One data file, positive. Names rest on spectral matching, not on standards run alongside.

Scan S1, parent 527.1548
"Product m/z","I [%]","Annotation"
"85.030","9",""
"97.027","5","C3H6NaO2+"
"127.040","7","C6H7O3+"
"145.049","8","C6H9O4+"
"183.051","6","C5H11O7+"
"203.052","7","C6H12NaO6+"
"245.053","16",""
"264.077","8",""
"265.081","5",""
"273.083","36","C8H17O10+"
"274.083","15",""
"275.060","5","C7H15O11+"
"305.070","6","C8H17O12+"
"340.713","4",""
"354.109","25",""
"365.104","93","C12H22NaO11+"
"366.111","9",""
"527.160","100","C18H32NaO16+ precursor"
Call: Ion C18H32NaO16+, likely [M+Na]+ of C18H32O16; structure open. Estimated probability 0.93. Elutes at 1.3 min.

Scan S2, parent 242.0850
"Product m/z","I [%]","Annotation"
"45.034","12","C2H5O+"
"55.017","18","C3H3O+"
"57.034","29","C3H5O+"
"71.011","13","C3H3O2+"
"73.028","10","C3H5O2+"
"87.045","9","C4H7O2+"
"101.023","32","C4H5O3+"
"115.039","31","C5H7O3+"
"129.018","69","C5H5O4+"
"130.023","10",""
"133.049","13","C5H9O4+"
"143.033","53","C6H7O4+ (CH9NO4 lost)"
"147.034","8",""
"157.012","30","C6H5O5+ (CH11NO3 lost)"
"158.014","8",""
"161.046","37",""
"171.030","10","C7H7O5+ (H9NO3 lost)"
"189.038","100","C7H9O6+ (2 H2O + NH3 lost)"
Call: Ion C7H16NO8+, likely [M+NH4]+ of C7H12O8; structure open. Estimated probability 0.97. Elutes at 1.3 min.

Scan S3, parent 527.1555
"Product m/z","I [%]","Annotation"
"127.038","7","C6H7O3+"
"128.046","4",""
"145.050","4","C6H9O4+"
"161.028","4",""
"167.033","5","C8H7O4+"
"185.029","4","C4H9O8+"
"203.050","9",""
"245.050","11","C6H13O10+"
"273.081","15","C8H17O10+"
"274.080","6",""
"347.097","5",""
"354.106","18",""
"365.105","98","C12H22NaO11+"
"366.107","10",""
"527.158","100","C18H32NaO16+ precursor"
Call: Ion C18H32NaO16+, likely [M+Na]+ of C18H32O16; structure open. Estimated probability 1.00. Elutes at 1.2 min.
Possible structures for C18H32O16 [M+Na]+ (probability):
  Melezitose, OCC1OC(OC2C(O)C(CO)OC2(CO)OC2OC(CO)C(O)C(O)C2O)C(O)C(O)C1O: 0.27
  O=CC(OC1OC(CO)C(O)C(O)C1O)C(OC1OC(CO)C(O)C(O)C1O)C(O)C(O)CO: 0.05
  OCC1OC(OC2OC(CO)C(O)C(OC3(CO)OC(CO)C(O)C3O)C2O)C(O)C(O)C1O: 0.04
  other: 0.64

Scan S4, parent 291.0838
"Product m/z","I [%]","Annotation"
"85.028","6",""
"91.055","7",""
"101.059","7",""
"115.053","12",""
"119.050","8",""
"123.044","58","C7H7O2+"
"124.047","7",""
"139.039","100","C7H7O3+"
"140.049","7",""
"147.043","13","C9H7O2+"
"165.054","11","C9H9O3+"
"169.065","4",""
"179.069","8","C10H11O3+"
"204.073","7",""
"207.063","10","C11H11O4+ (C4H4O2 lost)"
"211.125","4",""
Call: Tentative: epicatechin (C15H14O6, [M+H]+), Oc1cc(O)c2c(c1)OC(c1ccc(O)c(O)c1)C(O)C2, or a close isomer. The spectrum does not separate it from 3`,4,4`,5,7-Pentahydroxyflavan (Oc1cc(O)c2c(c1)OC(c1ccc(O)c(O)c1)CC2O). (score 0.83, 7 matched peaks). Elutes at 5.8 min.

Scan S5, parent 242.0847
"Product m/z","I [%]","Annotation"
"45.032","11",""
"55.018","11","C3H3O+"
"57.034","38","C3H5O+"
"71.012","11","C3H3O2+"
"101.024","34","C4H5O3+"
"111.010","21",""
"115.038","49","C5H7O3+"
"116.044","18",""
"127.025","12",""
"129.017","66","C5H5O4+"
"133.049","11","C5H9O4+"
"138.029","11",""
"143.032","30","C6H7O4+ (CH9NO4 lost)"
"157.013","41","C6H5O5+ (CH11NO3 lost)"
"159.028","13","C6H7O5+ (CH9NO3 lost)"
"161.044","49","C6H9O5+ (CH7NO3 lost)"
"175.024","14","C6H7O6+ (CH9NO2 lost)"
"189.038","100","C7H9O6+ (2 H2O + NH3 lost)"
Call: Ion C7H16NO8+, likely [M+NH4]+ of C7H12O8; structure open. Estimated probability 0.95. Elutes at 1.5 min.

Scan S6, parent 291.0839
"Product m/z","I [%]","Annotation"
"55.933","5",""
"67.054","9","C5H7+"
"68.997","5",""
"107.047","5",""
"111.047","5",""
"123.044","79","C7H7O2+"
"124.048","5",""
"139.039","100","C7H7O3+"
"140.043","10",""
"143.049","5","C10H7O+"
"147.044","22","C9H7O2+"
"161.059","5","C10H9O2+"
"165.054","6","C9H9O3+"
"179.069","7",""
"181.048","6","C9H9O4+"
"187.058","5",""
"207.064","10","C11H11O4+ (C4H4O2 lost)"
"249.079","5",""
Call: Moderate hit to epicatechin, C1c2c(O)cc(O)cc2OC(c2ccc(O)c(O)c2)C1O; C15H14O6 as [M+H]+. The formula is firmer than the structure. Ambiguous: 3`,4,4`,5,7-Pentahydroxyflavan (Oc1cc(O)c2c(c1)OC(c1ccc(O)c(O)c1)CC2O) fits too. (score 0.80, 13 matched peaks). Elutes at 5.4 min.

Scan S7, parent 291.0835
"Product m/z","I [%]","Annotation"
"55.018","4","C3H3O+"
"68.997","4","C3HO2+"
"91.054","5","C7H7+"
"111.044","6","C6H7O2+"
"115.053","6","C9H7+"
"119.049","8","C8H7O+"
"123.044","87","C7H7O2+"
"124.047","8",""
"139.039","100","C7H7O3+"
"140.042","10",""
"147.044","20","C9H7O2+"
"161.060","6","C10H9O2+"
"165.054","16","C9H9O3+"
"207.065","14","C11H11O4+ (C4H4O2 lost)"
Call: C15H14O6, seen as [M+H]+. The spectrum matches epicatechin, Oc1cc(O)c2c(c1)OC(c1ccc(O)c(O)c1)C(O)C2 (MSI level 2). Ambiguous: 3`,4,4`,5,7-Pentahydroxyflavan (Oc1cc(O)c2c(c1)OC(c1ccc(O)c(O)c1)CC2O) fits too. Elutes at 5.5 min.

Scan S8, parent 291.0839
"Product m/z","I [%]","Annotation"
"55.019","13",""
"66.043","8",""
"68.997","10",""
"71.015","10",""
"77.038","11",""
"91.067","8",""
"93.035","8",""
"119.047","24",""
"123.044","97","C7H7O2+"
"124.048","24",""
"139.038","100","C7H7O3+"
"148.043","8",""
"151.039","12","C8H7O3+"
"160.926","8",""
"161.057","26",""
"165.053","13","C9H9O3+"
"165.990","11",""
"207.066","9","C11H11O4+ (C4H4O2 lost)"
Call: C15H14O6, [M+H]+: epicatechin or an isomer (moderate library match). C1(O)Cc2c(O)cc(O)cc2OC1c1ccc(O)c(O)c1 The isomer 3`,4,4`,5,7-Pentahydroxyflavan (Oc1cc(O)c2c(c1)OC(c1ccc(O)c(O)c1)CC2O) fits about as well. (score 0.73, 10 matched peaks). Elutes at 5.8 min.

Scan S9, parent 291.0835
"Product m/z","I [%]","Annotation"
"91.054","6","C7H7+"
"119.049","9","C8H7O+"
"123.044","76","C7H7O2+"
"124.047","6",""
"139.039","100","C7H7O3+"
"140.042","9",""
"147.044","18","C9H7O2+"
"161.059","5","C10H9O2+"
"165.055","17","C9H9O3+"
"207.065","13","C11H11O4+ (C4H4O2 lost)"
Call: [M+H]+, C15H14O6, Oc1cc(O)c2c(c1)OC(c1ccc(O)c(O)c1)C(O)C2, epicatechin [level 2] Ambiguous: 3`,4,4`,5,7-Pentahydroxyflavan (Oc1cc(O)c2c(c1)OC(c1ccc(O)c(O)c1)CC2O) fits too. Elutes at 5.5 min.

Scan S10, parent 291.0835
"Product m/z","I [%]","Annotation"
"77.038","4",""
"111.043","6",""
"119.049","8","C8H7O+"
"123.044","69","C7H7O2+"
"124.046","4",""
"139.038","100","C7H7O3+"
"140.044","6",""
"147.044","23","C9H7O2+"
"161.058","7",""
"165.055","12","C9H9O3+"
"179.071","7","C10H11O3+"
"207.064","17","C11H11O4+ (C4H4O2 lost)"
Call: [M+H]+ of epicatechin (C15H14O6); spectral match. Oc1cc(O)c2c(c1)OC(c1ccc(O)c(O)c1)C(O)C2 Could also be 3`,4,4`,5,7-Pentahydroxyflavan (Oc1cc(O)c2c(c1)OC(c1ccc(O)c(O)c1)CC2O). Elutes at 5.4 min.

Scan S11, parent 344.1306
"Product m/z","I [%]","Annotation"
"69.036","7",""
"71.049","12","C4H7O+"
"85.029","17","C4H5O2+"
"91.039","7","C3H7O3+"
"91.053","12","C7H7+"
"97.028","6","C5H5O2+"
"115.056","7",""
"119.052","9",""
"123.043","11","C7H7O2+"
"145.048","11","C6H9O4+"
"147.044","100","C9H7O2+"
"148.053","10","C9H8O2+•"
"165.053","72",""
"166.058","25",""
"180.087","13","C6H14NO5+"
"214.015","6",""
"239.022","8",""
"309.100","8",""
Call: Ion C15H22NO8+, likely [M+NH4]+ of C15H18O8; structure open. Likely class: Organooxygen compounds. Estimated probability 0.95. Elutes at 4.8 min.
Possible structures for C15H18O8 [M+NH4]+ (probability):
  O=C(O)C=Cc1ccc(OC2OC(CO)C(O)C(O)C2O)cc1: 0.30
  Coumaroyl Hexoside, O=C(C=Cc1ccc(O)cc1)OC1OC(CO)C(O)C(O)C1O: 0.08
  O=C(O)C=Cc1ccccc1OC1OC(CO)C(O)C(O)C1O: 0.05
  other: 0.57

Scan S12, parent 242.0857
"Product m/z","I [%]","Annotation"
"45.034","23","C2H5O+"
"47.906","9",""
"55.018","12","C3H3O+"
"57.034","24","C3H5O+"
"59.050","9","C3H7O+"
"71.011","26","C3H3O2+"
"73.028","12","C3H5O2+"
"87.044","14","C4H7O2+"
"101.023","20","C4H5O3+"
"101.995","9",""
"115.023","10",""
"115.039","24","C5H7O3+"
"129.018","100","C5H5O4+"
"133.047","34",""
"143.033","34","C6H7O4+ (CH9NO4 lost)"
"157.013","25","C6H5O5+ (CH11NO3 lost)"
"161.043","57","C6H9O5+ (CH7NO3 lost)"
"189.042","39",""
Call: Ion C7H16NO8+, likely [M+NH4]+ of C7H12O8; structure open. Estimated probability 0.95. Elutes at 1.3 min.

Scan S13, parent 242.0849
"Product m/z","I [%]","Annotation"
"45.033","38","C2H5O+"
"45.052","11",""
"55.018","16","C3H3O+"
"57.033","10","C3H5O+"
"73.030","11",""
"85.028","20","C4H5O2+"
"101.021","15",""
"111.006","16",""
"115.038","31","C5H7O3+"
"129.017","100","C5H5O4+"
"133.048","19",""
"143.035","46","C6H7O4+ (CH9NO4 lost)"
"157.013","56","C6H5O5+ (CH11NO3 lost)"
"158.019","10",""
"159.966","10",""
"161.045","42","C6H9O5+ (CH7NO3 lost)"
"189.039","72","C7H9O6+ (2 H2O + NH3 lost)"
"190.042","15",""
Call: Ion C7H16NO8+, likely [M+NH4]+ of C7H12O8; structure open. Estimated probability 0.95. Elutes at 1.3 min.

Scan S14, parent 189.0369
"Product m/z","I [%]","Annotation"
"45.033","22","C2H5O+"
"55.018","40","C3H3O+"
"55.936","10",""
"57.033","100","C3H5O+"
"59.011","12",""
"71.013","18","C3H3O2+"
"73.028","19","C3H5O2+"
"84.044","16",""
"84.994","21",""
"87.044","28","C4H7O2+"
"95.027","14",""
"101.022","60","C4H5O3+ (C3H4O3 lost)"
"108.997","13",""
"111.010","10",""
"115.038","46","C5H7O3+ (C2H2O3 lost)"
"129.016","13",""
"140.014","10",""
"157.013","48","C6H5O5+ (CH4O lost)"
Call: Ion formula C7H9O6+; adduct and structure open. Estimated probability 1.00. Elutes at 1.5 min.

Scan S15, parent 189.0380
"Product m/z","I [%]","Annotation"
"45.034","27","C2H5O+"
"55.018","39","C3H3O+"
"57.034","100","C3H5O+"
"71.013","9","C3H3O2+"
"72.937","5",""
"83.013","10","C4H3O2+"
"84.994","5",""
"87.043","7","C4H7O2+"
"95.011","7","C5H3O2+ (C2H6O4 lost)"
"101.024","29","C4H5O3+ (C3H4O3 lost)"
"103.038","9","C4H7O3+ (C3H2O3 lost)"
"111.006","12",""
"112.006","6",""
"115.039","21","C5H7O3+ (C2H2O3 lost)"
"129.016","8",""
"129.045","5",""
"152.986","6",""
"157.013","35","C6H5O5+ (CH4O lost)"
Call: Ion C7H9O6+, likely [M+H]+ of C7H8O6; structure open. Estimated probability 0.92. Elutes at 1.7 min.
Possible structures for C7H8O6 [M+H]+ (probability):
  5-(1-hydroxy-2-methoxyethyl)oxolane-2,3,4-trione, COCC(O)C1OC(=O)C(=O)C1=O: 0.05
  COC1=C(O)C(=O)OC1C(=O)CO (in silico): 0.04
  COC(=O)C1OC(=O)C(O)=C1OC (in silico): 0.04
  other: 0.87

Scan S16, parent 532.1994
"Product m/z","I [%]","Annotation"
"85.028","13","C4H5O2+"
"109.029","7","C6H5O2+"
"145.053","4",""
"153.078","7",""
"170.797","5",""
"174.064","13",""
"176.049","8",""
"189.057","8",""
"191.070","100","C11H11O3+"
"192.072","11",""
"201.012","5",""
"201.091","7","C13H13O2+"
"257.084","5",""
"317.103","9",""
"336.117","4",""
"353.126","27","C20H19NO5+•"
"355.132","9",""
"411.265","6",""
Call: Ion formula C23H34NO13+; adduct and structure open. Estimated probability 0.95. Elutes at 4.2 min.

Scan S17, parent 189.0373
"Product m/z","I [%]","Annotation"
"45.033","66","C2H5O+"
"55.017","29","C3H3O+"
"57.034","100","C3H5O+"
"58.036","20",""
"59.011","6",""
"59.049","7","C3H7O+"
"61.029","6","C2H5O2+"
"71.012","30","C3H3O2+"
"73.028","13","C3H5O2+"
"87.043","15","C4H7O2+"
"87.080","7",""
"101.022","47","C4H5O3+ (C3H4O3 lost)"
"103.039","10","C4H7O3+ (C3H2O3 lost)"
"103.999","7",""
"115.040","7",""
"129.017","21","C5H5O4+ (C2H4O2 lost)"
"131.040","6",""
"157.012","24","C6H5O5+ (CH4O lost)"
Call: Ion C7H9O6+, likely [M+H]+ of C7H8O6; structure open. Estimated probability 0.92. Elutes at 1.5 min.
Possible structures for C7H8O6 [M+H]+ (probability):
  5-(1-hydroxy-2-methoxyethyl)oxolane-2,3,4-trione, COCC(O)C1OC(=O)C(=O)C1=O: 0.05
  COC1=C(O)C(=O)OC1C(=O)CO (in silico): 0.04
  COC(=O)C1OC(=O)C(O)=C1OC (in silico): 0.04
  other: 0.87

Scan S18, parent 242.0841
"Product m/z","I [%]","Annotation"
"55.020","25",""
"57.034","25","C3H5O+"
"71.012","9","C3H3O2+"
"73.028","13","C3H5O2+"
"101.023","25","C4H5O3+"
"104.012","11",""
"107.017","14",""
"115.038","12",""
"129.018","39","C5H5O4+"
"133.050","13","C5H9O4+"
"139.026","8",""
"143.034","42","C6H7O4+ (CH9NO4 lost)"
"157.013","28","C6H5O5+ (CH11NO3 lost)"
"159.028","12","C6H7O5+ (CH9NO3 lost)"
"161.043","26",""
"171.026","9",""
"189.040","100","C7H9O6+ (2 H2O + NH3 lost)"
"190.044","12",""
Call: Ion C7H16NO8+, likely [M+NH4]+ of C7H12O8; structure open. Estimated probability 0.95. Elutes at 1.5 min.

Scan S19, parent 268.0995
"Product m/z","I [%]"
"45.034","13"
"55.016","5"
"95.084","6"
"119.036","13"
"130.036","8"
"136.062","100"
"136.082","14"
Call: No confident match or formula. Elutes at 2.2 min.

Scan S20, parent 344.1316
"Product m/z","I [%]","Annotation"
"61.027","6",""
"83.011","6",""
"85.030","14","C4H5O2+"
"86.030","8",""
"91.055","15","C7H7+"
"97.028","12","C5H5O2+"
"98.030","9",""
"119.048","32","C8H7O+"
"120.049","6",""
"123.045","7","C7H7O2+"
"127.038","7","C6H7O3+"
"145.047","8",""
"147.044","100","C9H7O2+"
"165.053","82","C9H9O3+"
"187.077","4",""
"189.053","9","C11H9O3+"
"279.841","6",""
"298.115","8",""
Call: Ion C15H22NO8+, likely [M+NH4]+ of C15H18O8; structure open. Estimated probability 0.96. Elutes at 4.7 min.
Possible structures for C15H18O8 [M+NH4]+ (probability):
  Coumaroyl Hexoside, O=C(C=Cc1ccc(O)cc1)OC1OC(CO)C(O)C(O)C1O: 0.05
  O=C(O)C=Cc1ccccc1OC1OC(CO)C(O)C(O)C1O: 0.04
  O=C(C=Cc1ccccc1O)OC1OC(CO)C(O)C(O)C1O: 0.04
  other: 0.87

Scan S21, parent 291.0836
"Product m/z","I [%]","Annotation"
"91.055","5","C7H7+"
"92.058","7",""
"95.048","5","C6H7O+"
"111.003","5",""
"111.044","8","C6H7O2+"
"119.049","9","C8H7O+"
"121.028","7",""
"123.044","99","C7H7O2+"
"123.073","5",""
"124.049","6",""
"124.063","7",""
"139.039","100","C7H7O3+"
"140.043","11",""
"143.049","5","C10H7O+"
"147.043","17","C9H7O2+"
"165.055","19","C9H9O3+"
"177.054","5","C10H9O3+"
"207.063","21",""
Call: Level 3: C15H14O6 | [M+H]+ | epicatechin or isomer | Oc1cc(O)c2c(c1)OC(c1ccc(O)c(O)c1)C(O)C2 Could also be 3`,4,4`,5,7-Pentahydroxyflavan (Oc1cc(O)c2c(c1)OC(c1ccc(O)c(O)c1)CC2O). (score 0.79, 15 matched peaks). Elutes at 5.4 min.

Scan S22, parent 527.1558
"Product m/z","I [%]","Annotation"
"122.922","5",""
"122.946","8",""
"188.981","5",""
"203.055","19","C8H11O6+"
"213.037","8","C7H10NaO6+"
"257.018","5",""
"259.044","9",""
"262.899","6",""
"294.001","8",""
"331.059","6",""
"333.050","5",""
"347.078","6",""
"365.107","88",""
"365.157","10",""
"366.105","12",""
"367.168","7",""
"412.923","5",""
"527.161","100","C18H32NaO16+ precursor"
Call: Ion formula C18H32NaO16+; adduct and structure open. Likely class: Organooxygen compounds. Estimated probability 1.00. Elutes at 1.2 min.

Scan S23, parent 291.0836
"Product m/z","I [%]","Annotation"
"77.038","5",""
"91.054","6","C7H7+"
"111.043","5","C6H7O2+"
"115.054","5","C9H7+"
"119.049","8","C8H7O+"
"123.044","85","C7H7O2+"
"124.047","7",""
"139.039","100","C7H7O3+"
"140.042","9",""
"147.044","17","C9H7O2+"
"161.060","5","C10H9O2+"
"165.054","13","C9H9O3+"
"207.065","14","C11H11O4+ (C4H4O2 lost)"
Call: [M+H]+ of epicatechin (C15H14O6); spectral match. Oc1cc(O)c2c(c1)OC(c1ccc(O)c(O)c1)C(O)C2 The isomer 3`,4,4`,5,7-Pentahydroxyflavan (Oc1cc(O)c2c(c1)OC(c1ccc(O)c(O)c1)CC2O) fits about as well. Elutes at 5.5 min.

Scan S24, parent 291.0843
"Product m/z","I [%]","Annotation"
"55.017","7",""
"67.017","12",""
"67.956","5",""
"91.053","6",""
"109.063","6",""
"115.051","11",""
"123.044","79","C7H7O2+"
"127.037","8",""
"137.020","6",""
"137.060","8",""
"139.039","100","C7H7O3+"
"140.042","9",""
"141.047","7",""
"147.043","24","C9H7O2+"
"148.052","6",""
"165.053","12","C9H9O3+"
"185.114","5",""
"250.084","7",""
Call: Tentative: epicatechin (C15H14O6, [M+H]+), Oc1cc(O)c2c(c1)OC(c1ccc(O)c(O)c1)C(O)C2, or a close isomer. The isomer 3`,4,4`,5,7-Pentahydroxyflavan (Oc1cc(O)c2c(c1)OC(c1ccc(O)c(O)c1)CC2O) fits about as well. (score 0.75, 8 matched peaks). Elutes at 5.8 min.

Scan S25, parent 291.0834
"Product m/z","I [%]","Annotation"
"91.053","4","C7H7+"
"111.044","4","C6H7O2+"
"119.048","5",""
"123.043","67","C7H7O2+"
"139.039","100","C7H7O3+"
"140.043","8",""
"147.044","19","C9H7O2+"
"163.038","5","C9H7O3+"
"165.054","10","C9H9O3+"
"207.064","16","C11H11O4+ (C4H4O2 lost)"
Call: [M+H]+, C15H14O6, Oc1cc(O)c2c(c1)OC(c1ccc(O)c(O)c1)C(O)C2, epicatechin [level 2] The isomer 3`,4,4`,5,7-Pentahydroxyflavan (Oc1cc(O)c2c(c1)OC(c1ccc(O)c(O)c1)CC2O) fits about as well. Elutes at 5.4 min.

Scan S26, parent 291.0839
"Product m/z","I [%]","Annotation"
"57.034","5",""
"69.037","6",""
"97.030","5",""
"111.045","7","C6H7O2+"
"115.056","6",""
"119.050","12","C8H7O+"
"123.044","56","C7H7O2+"
"129.069","6",""
"135.044","10",""
"136.045","7",""
"139.039","100","C7H7O3+"
"140.043","5",""
"147.043","10","C9H7O2+"
"151.038","9","C8H7O3+"
"165.054","8","C9H9O3+"
"166.055","5",""
"207.064","25","C11H11O4+ (C4H4O2 lost)"
"208.070","5",""
Call: Level 3: C15H14O6 | [M+H]+ | epicatechin or isomer | Oc1cc(O)c2c(c1)OC(c1ccc(O)c(O)c1)C(O)C2 Ambiguous: 3`,4,4`,5,7-Pentahydroxyflavan (Oc1cc(O)c2c(c1)OC(c1ccc(O)c(O)c1)CC2O) fits too. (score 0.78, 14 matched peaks). Elutes at 5.8 min.

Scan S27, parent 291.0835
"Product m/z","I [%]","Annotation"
"119.049","7","C8H7O+"
"123.044","72","C7H7O2+"
"124.047","6",""
"139.039","100","C7H7O3+"
"140.042","6",""
"147.044","18","C9H7O2+"
"165.054","11","C9H9O3+"
"207.064","12","C11H11O4+ (C4H4O2 lost)"
Call: [M+H]+, C15H14O6, Oc1cc(O)c2c(c1)OC(c1ccc(O)c(O)c1)C(O)C2, epicatechin [level 2] The isomer 3`,4,4`,5,7-Pentahydroxyflavan (Oc1cc(O)c2c(c1)OC(c1ccc(O)c(O)c1)CC2O) fits about as well. Elutes at 5.4 min.

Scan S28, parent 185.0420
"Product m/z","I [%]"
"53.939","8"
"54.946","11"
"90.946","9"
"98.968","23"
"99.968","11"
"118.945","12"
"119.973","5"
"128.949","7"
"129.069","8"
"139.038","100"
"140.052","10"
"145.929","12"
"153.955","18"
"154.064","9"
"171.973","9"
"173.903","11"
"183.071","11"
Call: No confident match or formula. Elutes at 2.6 min.

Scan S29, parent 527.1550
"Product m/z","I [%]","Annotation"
"85.026","4","C2H6NaO2+"
"127.038","4","C6H7O3+"
"135.029","4","C4H7O5+"
"157.016","6",""
"174.050","5",""
"182.992","5",""
"201.007","4",""
"203.052","5","C6H12NaO6+"
"214.989","5",""
"234.976","7",""
"263.061","6","C6H15O11+"
"273.080","8","C8H17O10+"
"293.015","5",""
"354.105","5",""
"365.106","70","C12H22NaO11+"
"366.113","11",""
"367.109","7","C10H23O14+"
"527.159","100","C18H32NaO16+ precursor"
Call: Ion C18H32NaO16+, likely [M+Na]+ of C18H32O16; structure open. Estimated probability 1.00. Elutes at 1.4 min.
Possible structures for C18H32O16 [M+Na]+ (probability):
  Melezitose, OCC1OC(OC2C(O)C(CO)OC2(CO)OC2OC(CO)C(O)C(O)C2O)C(O)C(O)C1O: 0.27
  OCC1OC(OC2OC(COC3(CO)OC(CO)C(O)C3O)C(O)C(O)C2O)C(O)C(O)C1O: 0.05
  Isobemisiose, OCC1OC(OCC2OC(OC3OC(CO)C(O)C(O)C3O)C(O)C(O)C2O)C(O)C(O)C1O: 0.04
  other: 0.64

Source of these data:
Source: Nepenthes x ventrata
Acquired on: Bruker Daltonics maXis series
Study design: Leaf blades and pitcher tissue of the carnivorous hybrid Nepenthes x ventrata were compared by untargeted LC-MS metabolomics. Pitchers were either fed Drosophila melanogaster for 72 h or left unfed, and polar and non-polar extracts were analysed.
Sample metadata: method: diluted 1:10 injection, positive mode; extract: polar (methanol buffer); material: leaf blade; treatment: untreated (no prey); time: 72 h
Project: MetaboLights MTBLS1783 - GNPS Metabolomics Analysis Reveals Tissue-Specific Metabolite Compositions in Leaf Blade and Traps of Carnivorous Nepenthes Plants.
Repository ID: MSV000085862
